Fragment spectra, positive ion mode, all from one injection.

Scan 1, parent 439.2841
59.049;41[C3H7O+] 69.070;17[C5H9+] 71.086;16[C5H11+] 81.070;22[C6H9+] 95.086;23[C7H11+] 107.086;17[C8H11+] 109.101;18[C8H13+] 121.101;16 123.117;18[C9H15+] 149.133;14[C11H17+] 219.101;20[C13H15O3+] 241.123;14[C16H17O2+] 421.275;24[C28H37O3+ loss of H2O] 439.285;100[precursor]
Annotation: Tentative composition C28H39O4+. (p = 0.78). RT = 6.2 min

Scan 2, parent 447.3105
85.065;61[C5H9O+] 113.060;62[C6H9O2+] 251.180;17 267.174;14 269.190;100[C19H25O+] 270.193;15 281.226;13[C21H29+] 299.237;21[C21H31O+] 371.258;14[C24H35O3+ loss of C3H8O2] 393.279;19[C27H37O2+ loss of 3 H2O] 411.289;37[C27H39O3+ loss of 2 H2O] 429.300;73[C27H41O4+ loss of H2O] 430.303;14 447.311;70[precursor]
Annotation: Composition C27H43O5+; not identified further. Class: Steroids and steroid derivatives. (p = 1.00). RT = 6.1 min

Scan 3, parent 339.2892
55.055;15[C4H7+] 57.034;14[C3H5O+] 57.070;14[C4H9+] 67.054;18[C5H7+] 69.070;33[C5H9+] 81.070;26[C6H9+] 83.086;31[C6H11+] 95.086;30[C7H11+] 97.101;22[C7H13+] 109.101;17[C8H13+] 121.101;15 135.117;14[C10H15+] 265.253;10[C18H33O+ loss of C3H6O2] 339.289;100[precursor]
Annotation: Composition C21H39O3+; not identified further. (p = 1.00). RT = 6.4 min

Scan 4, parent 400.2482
81.070;25[C6H9+] 95.086;25[C7H11+] 105.070;28[C8H9+] 107.086;27[C8H11+] 109.101;17[C8H13+] 119.086;18[C9H11+] 145.101;33[C11H13+] 159.117;19[C12H15+] 196.097;37[C10H14NO3+] 201.164;100[C15H21+] 247.167;16 259.167;24 382.237;20[C24H32NO3+ loss of H2O] 400.249;29[precursor]
Annotation: Tentative: Altersetin (C24H33NO4, [M+H]+), CC=CC=CC1C=CC2CC(C)CCC2C1(C)C(O)=C1C(=O)C(C(C)O)N=C1O, or a close isomer. The spectrum does not separate it from CC=CC=CC1C=CC2CC(C)CCC2C1(C)C(=O)c1c(O)[nH]c(C(C)O)c1O. RT = 6.2 min

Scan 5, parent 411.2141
85.065;6[C5H9O+] 109.065;9[C7H9O+] 163.037;57[C7H8NaO3+] 182.118;22 214.108;33 269.190;14[C19H25O+] 271.167;28[C16H24NaO2+] 322.261;12 350.256;46 351.193;100[C21H28NaO3+ loss of C2H4O2] 351.255;9 352.196;16 394.274;11 411.214;100[precursor]
Annotation: Ion C23H32NaO5+, likely [M+Na]+ of C23H32O5; structure open. (p = 0.94). RT = 6.2 min

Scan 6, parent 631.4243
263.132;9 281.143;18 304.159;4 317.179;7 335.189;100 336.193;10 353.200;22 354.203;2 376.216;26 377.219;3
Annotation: No confident match or formula. RT = 6.3 min

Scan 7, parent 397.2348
152.034;2 170.045;2 173.133;2 177.052;25[C8H10NaO3+] 188.055;6 229.195;2 243.172;84[C15H24NaO+] 244.175;9 365.209;2 397.235;100[precursor]
Annotation: Ion C23H34NaO4+, likely [M+Na]+ of C23H34O4; structure open. Class: Prenol lipids. (p = 0.93). RT = 6.4 min

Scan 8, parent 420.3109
95.049;8[C6H7O+] 109.101;67[C8H13+] 123.044;9[C7H7O2+] 147.117;7[C11H15+] 155.070;10[C8H11O3+] 187.148;7[C14H19+] 189.164;8[C14H21+] 210.037;9 235.133;9[C14H19O3+] 261.149;10[C16H21O3+] 311.201;9 325.216;8[C22H29O2+ loss of C3H13NO2] 343.227;100[C22H31O3+ loss of C3H11NO] 344.230;16
Annotation: Ion C25H42NO4+, likely [M+NH4]+ of C25H38O4; structure open. (p = 0.94). RT = 6.4 min

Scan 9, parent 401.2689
81.070;71[C6H9+] 93.070;46[C7H9+] 95.086;100[C7H11+] 105.070;40[C8H9+] 107.086;60[C8H11+] 109.101;73[C8H13+] 119.086;47[C9H11+] 121.101;46 133.101;50[C10H13+] 145.101;42[C11H13+] 146.081;38 159.117;44[C12H15+] 383.258;38[C25H35O3+ loss of H2O] 401.269;60[precursor]
Annotation: Composition C25H37O4+; not identified further. (p = 1.00). RT = 6.1 min

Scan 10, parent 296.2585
57.070;15[C4H9+] 62.060;100[C2H8NO+] 67.054;21[C5H7+] 71.086;16[C5H11+] 81.070;33[C6H9+] 95.086;33[C7H11+] 99.080;10[C6H11O+] 109.101;20[C8H13+] 121.101;12 123.117;11[C9H15+] 135.117;11[C10H15+] 141.127;12[C9H17O+] 279.232;33[C18H31O2+ loss of NH3] 296.259;23[precursor]
Annotation: Lipid: NAE 16:2 (C18H33NO2, [M+H]+). The chain is known only by its carbons and double bonds. RT = 6.5 min

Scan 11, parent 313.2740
57.034;12[C3H5O+] 57.070;39[C4H9+] 67.054;9[C5H7+] 69.070;10[C5H9+] 71.086;34[C5H11+] 81.070;20[C6H9+] 83.086;14[C6H11+] 85.101;22[C6H13+] 86.060;9 95.086;26[C7H11+] 109.101;14[C8H13+] 123.117;9[C9H15+] 294.279;10 313.273;100[precursor]
Annotation: Composition C19H37O3+; not identified further. Class: Glycerolipids. Possibly formed in the source. (p = 1.00). RT = 6.4 min

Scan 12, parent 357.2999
57.070;34[C4H9+] 67.054;37[C5H7+] 69.070;60[C5H9+] 81.070;64[C6H9+] 83.086;59[C6H11+] 95.086;79[C7H11+] 97.101;52[C7H13+] 109.101;47[C8H13+] 121.101;87 135.117;77[C10H15+] 149.133;38[C11H17+] 247.242;83[C18H31+] 265.253;100[C18H33O+ loss of C3H8O3] 339.289;84[C21H39O3+ loss of H2O]
Annotation: [M+H]+ of MG 18:1, C21H40O4; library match, given at the level the spectrum supports. RT = 6.4 min

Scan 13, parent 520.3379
60.081;3 81.070;3 86.060;5[C4H8NO+] 86.096;11[C5H12N+] 95.086;3 104.107;37[C5H14NO+] 125.000;4[C2H6O4P+] 184.073;100[C5H15NO4P+] 265.253;4 306.279;24[C20H36NO+] 307.283;3 339.290;4 502.330;3 520.339;12[precursor]
Annotation: [M+H]+ of LPC 18:2, C26H50NO7P (rule-based lipid annotation). RT = 6.4 min

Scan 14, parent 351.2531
67.054;20[C5H7+] 71.086;47[C5H11+] 81.070;32[C6H9+] 93.070;36[C7H9+] 95.086;33[C7H11+] 99.080;40[C6H11O+] 107.086;26[C8H11+] 121.101;26 135.117;36[C10H15+] 151.112;18[C10H15O+] 179.143;100[C12H19O+] 277.216;36[C18H29O2+ loss of C3H6O2] 303.229;19 351.253;45[precursor]
Annotation: Composition C21H35O4+; not identified further. (p = 1.00). RT = 6.2 min

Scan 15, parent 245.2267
81.070;10[C6H9+] 93.070;8[C7H9+] 95.086;13[C7H11+] 107.086;8[C8H11+] 119.086;12[C9H11+] 121.101;16 133.101;18[C10H13+] 135.117;7[C10H15+] 147.117;14[C11H15+ loss of C7H14] 149.133;8[C11H17+ loss of C7H12] 161.132;21[C12H17+ loss of C6H12] 163.148;11[C12H19+ loss of C6H10] 175.148;13[C13H19+ loss of C5H10] 245.226;100[precursor]
Annotation: Composition C18H29+; not identified further. (p = 1.00). RT = 6.2 min

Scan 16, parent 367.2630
81.070;6[C6H9+] 95.086;11[C7H11+] 107.086;8[C8H11+] 109.101;7[C8H13+] 119.086;6[C9H11+] 135.117;8[C10H15+] 163.148;6[C12H19+] 185.133;7[C14H17+] 213.127;19[C15H17O+] 231.138;7[C15H19O2+] 321.258;5[C24H33+ loss of CH2O2] 349.252;37[C25H33O+ loss of H2O] 350.256;6 367.263;100[precursor]
Annotation: Composition C25H35O2+; not identified further. Class: Prenol lipids. (p = 1.00). RT = 6.2 min

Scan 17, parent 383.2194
60.045;2 81.070;1 88.076;1 95.085;1 116.107;1 177.052;21[C8H10NaO3+] 178.056;1 193.047;1 229.156;41[C14H22NaO+] 230.160;3 243.172;1 270.183;1 342.300;2 383.219;100[precursor]
Annotation: Ion C22H32NaO4+, likely [M+Na]+ of C22H32O4; structure open. Class: Prenol lipids. (p = 0.96). RT = 6.2 min

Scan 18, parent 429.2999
97.065;53[C6H9O+] 109.065;21[C7H9O+] 113.060;7[C6H9O2+] 161.132;8[C12H17+] 170.117;8 173.133;20[C13H17+] 182.118;7 214.107;27 269.190;46[C19H25O+] 353.247;23[C24H33O2+ loss of C3H8O2] 393.279;8[C27H37O2+ loss of 2 H2O] 411.289;19[C27H39O3+ loss of H2O] 412.286;28 429.300;100[precursor]
Annotation: Ion C27H41O4+, likely [M+H]+ of C27H40O4; structure open. Class: Steroids and steroid derivatives. (p = 0.97). RT = 6.3 min.
Structure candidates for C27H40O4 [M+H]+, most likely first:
  CC1C2C(CC3C4CCC5=CC(=O)CCC5(C)C4CCC32C)OC12CCC(C)(CO)O2 (in silico) (0.06)
  CC1C2C(CC3C4CC=C5CC(=O)CCC5(C)C4CCC32C)OC12CCC(C)(O)CO2 (0.04)
  CC(CCC1OC2CC3C4CCC5=CC(=O)CCC5(C)C4CCC3(C)C2C1C)C(=O)O (0.04)
  something else (0.86)

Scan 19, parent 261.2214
81.070;14[C6H9+] 93.070;13[C7H9+] 95.086;13[C7H11+] 107.086;13[C8H11+] 121.101;22 135.117;19[C10H15+] 145.101;11[C11H13+] 147.117;11[C11H15+] 149.133;14[C11H17+] 161.132;12[C12H17+] 163.148;17[C12H19+ loss of C6H10O] 173.133;13[C13H17+ loss of C5H12O] 243.211;68[C18H27+ loss of H2O] 261.221;100[precursor]
Annotation: Composition C18H29O+; not identified further. (p = 1.00). RT = 6.3 min

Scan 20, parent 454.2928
57.034;4 57.070;13[C4H9+] 69.070;4 71.086;13[C5H11+] 81.070;7[C6H9+] 83.086;6[C6H11+] 85.101;8[C6H13+] 95.086;11[C7H11+] 109.101;6[C8H13+] 123.117;4 175.123;6 266.111;4 313.274;100[C19H37O3+] 314.277;12
Annotation: Fragments are those of a lysophosphatidylethanolamine. Mass fits LPE 16:0, C21H44NO7P, as [M+H]+. RT = 6.3 min

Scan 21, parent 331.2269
81.070;29[C6H9+] 95.049;46[C6H7O+] 95.086;36[C7H11+] 107.086;26[C8H11+] 109.101;100[C8H13+] 121.101;29 123.044;46[C7H7O2+] 135.117;37[C10H15+] 141.055;47[C7H9O3+] 189.164;35[C14H21+] 191.180;41[C14H23+] 295.205;41[C21H27O+ loss of 2 H2O] 313.216;69[C21H29O2+ loss of H2O] 331.227;72[precursor]
Annotation: Ion C21H31O3+, likely [M+H]+ of C21H30O3; structure open. Class: Prenol lipids. (p = 0.89). RT = 6.2 min

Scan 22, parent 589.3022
70.065;100[C4H8N+] 116.071;8[C5H10NO2+] 120.081;12[C8H10N+] 169.134;44[C9H17N2O+] 197.129;18[C10H17N2O2+] 213.123;9[C10H17N2O3+] 246.112;6[C14H16NO3+] 365.186;28[C22H25N2O3+] 375.170;6[C23H23N2O3+] 393.181;34[C23H25N2O4+] 462.239;6[C27H32N3O4+] 492.249;7[C28H34N3O5+ loss of C5H7NO] 561.307;18[C32H41N4O5+ loss of CO] 589.302;24[precursor]
Annotation: Ion C33H41N4O6+, likely [M+H]+ of C33H40N4O6; structure open. Class: Peptidomimetics. (p = 1.00). RT = 6.2 min.
Structure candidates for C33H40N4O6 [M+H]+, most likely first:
  CC(C)C1NC(=O)C2CCCN2C(=O)C(Cc2ccccc2)NC(=O)C(Cc2ccccc2)OC(=O)C2CCCN2C1=O (in silico) (0.21)
  something else (0.79)

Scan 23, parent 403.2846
81.070;23[C6H9+] 93.070;17[C7H9+] 95.086;32[C7H11+] 107.086;22[C8H11+] 109.101;21[C8H13+] 119.086;15[C9H11+] 121.101;17 123.081;14[C8H11O+] 133.101;18[C10H13+] 135.117;30[C10H15+] 161.133;13[C12H17+] 357.279;16[C24H37O2+ loss of CH2O2] 385.275;15[C25H37O3+ loss of H2O] 403.285;100[precursor]
Annotation: Composition C25H39O4+; not identified further. (p = 1.00). RT = 6.2 min

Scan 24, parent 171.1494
55.055;4[C4H7+] 57.070;8[C4H9+] 72.044;32[C3H6NO+ loss of C6H13N] 83.086;10[C6H11+ loss of C3H8N2O] 84.044;9[C4H6NO+ loss of C5H13N] 89.071;60[C3H9N2O+ loss of C6H10] 100.112;5[C6H14N+ loss of C3H5NO] 109.101;5[C8H13+ loss of CH6N2O] 125.060;4 130.050;17 143.086;4 148.977;7 153.091;4 171.149;100[precursor]
Annotation: Ion C9H19N2O+, likely [M+H]+ of C9H18N2O; structure open. (p = 0.93). RT = 6.3 min.
Structure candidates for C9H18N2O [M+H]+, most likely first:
  3-Cyclohexyl-1,1-dimethylurea, CN(C)C(=O)NC1CCCCC1 (0.14)
  something else (0.86)

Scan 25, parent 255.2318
57.070;100[C4H9+] 69.070;94[C5H9+] 71.086;76[C5H11+] 81.070;81[C6H9+] 83.086;97[C6H11+] 95.086;76[C7H11+] 97.101;75[C7H13+] 107.086;49[C8H11+] 109.101;56[C8H13+] 121.101;67 135.117;69[C10H15+] 149.133;53 219.211;82[C16H27+ loss of 2 H2O] 237.221;47
Annotation: FA 16:1, C16H30O2, [M+H]+ (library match). Belongs to fatty acid. RT = 6.3 min

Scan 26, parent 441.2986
69.070;89[C5H9+] 81.070;100[C6H9+] 83.086;57[C6H11+] 95.086;86[C7H11+] 107.085;72[C8H11+] 109.101;55[C8H13+] 121.101;47 123.117;45[C9H15+] 173.096;57[C12H13O+] 189.091;41[C12H13O2+] 201.164;51[C15H21+] 336.326;90 423.248;41 423.299;82
Annotation: Composition C28H41O4+; not identified further. (p = 0.93). RT = 6.4 min

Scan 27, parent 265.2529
57.070;12[C4H9+] 67.054;17[C5H7+] 69.070;30[C5H9+] 81.070;30[C6H9+] 83.086;28[C6H11+] 95.086;38[C7H11+] 97.101;25[C7H13+] 107.086;13[C8H11+] 109.101;23[C8H13+] 121.101;39 135.117;33[C10H15+] 149.133;16[C11H17+] 247.242;35[C18H31+ loss of H2O] 265.253;100[precursor]
Annotation: Composition C18H33O+; not identified further. Class: Fatty Acyls. (p = 1.00). RT = 6.4 min

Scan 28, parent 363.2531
95.049;59[C6H7O+] 95.086;28[C7H11+] 109.101;79[C8H13+] 121.101;27 123.044;57[C7H7O2+] 135.117;25[C10H15+] 155.070;57[C8H11O3+] 189.164;30[C14H21+] 191.180;37[C14H23+] 203.180;60[C15H23+] 295.206;30[C21H27O+ loss of CH8O3] 313.216;27[C21H29O2+ loss of CH6O2] 327.231;22[C22H31O2+ loss of 2 H2O] 345.242;100[C22H33O3+ loss of H2O]
Annotation: Composition C22H35O4+; not identified further. Class: Prenol lipids. (p = 1.00). RT = 6.3 min

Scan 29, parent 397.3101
69.070;24[C5H9+] 81.070;13[C6H9+] 109.101;15[C8H13+] 147.117;21[C11H15+] 157.101;17[C12H13+] 159.117;15[C12H15+] 161.133;15[C12H17+] 215.180;16[C16H23+] 229.195;12[C17H25+] 253.195;100[C19H25+] 254.199;13 283.242;13[C21H31+] 379.300;12[C27H39O+ loss of H2O] 397.310;47[precursor]
Annotation: Composition C27H41O2+; not identified further. (p = 1.00). RT = 6.1 min

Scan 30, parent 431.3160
85.065;8 113.060;7 121.101;9 147.117;9[C11H15+] 157.101;14[C12H13+] 159.117;9[C12H15+] 214.107;7 253.195;48[C19H25+] 254.199;6 271.206;100[C19H27O+] 272.209;13 355.263;9 413.305;36 431.315;18[precursor]
Annotation: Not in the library, but it fragments like diosgenin (CC1CCC2(OC1)OC1CC3C4CC=C5CC(O)CCC5(C)C4CCC3(C)C1C2C) offset by +15.9949 = +O. Formula C27H42O4, [M+H]+. The formula is firmer than the structure. RT = 6.3 min

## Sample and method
Species: Alternaria
Acquired on: Q Exactive
Preparation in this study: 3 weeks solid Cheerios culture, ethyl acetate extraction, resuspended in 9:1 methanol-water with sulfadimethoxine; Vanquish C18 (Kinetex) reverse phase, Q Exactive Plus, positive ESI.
Time: 3 weeks
Material: fungal culture extract
Extract: ethyl acetate
Method: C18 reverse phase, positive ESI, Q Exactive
Title: Chemical and Genetic Fungal Diversity
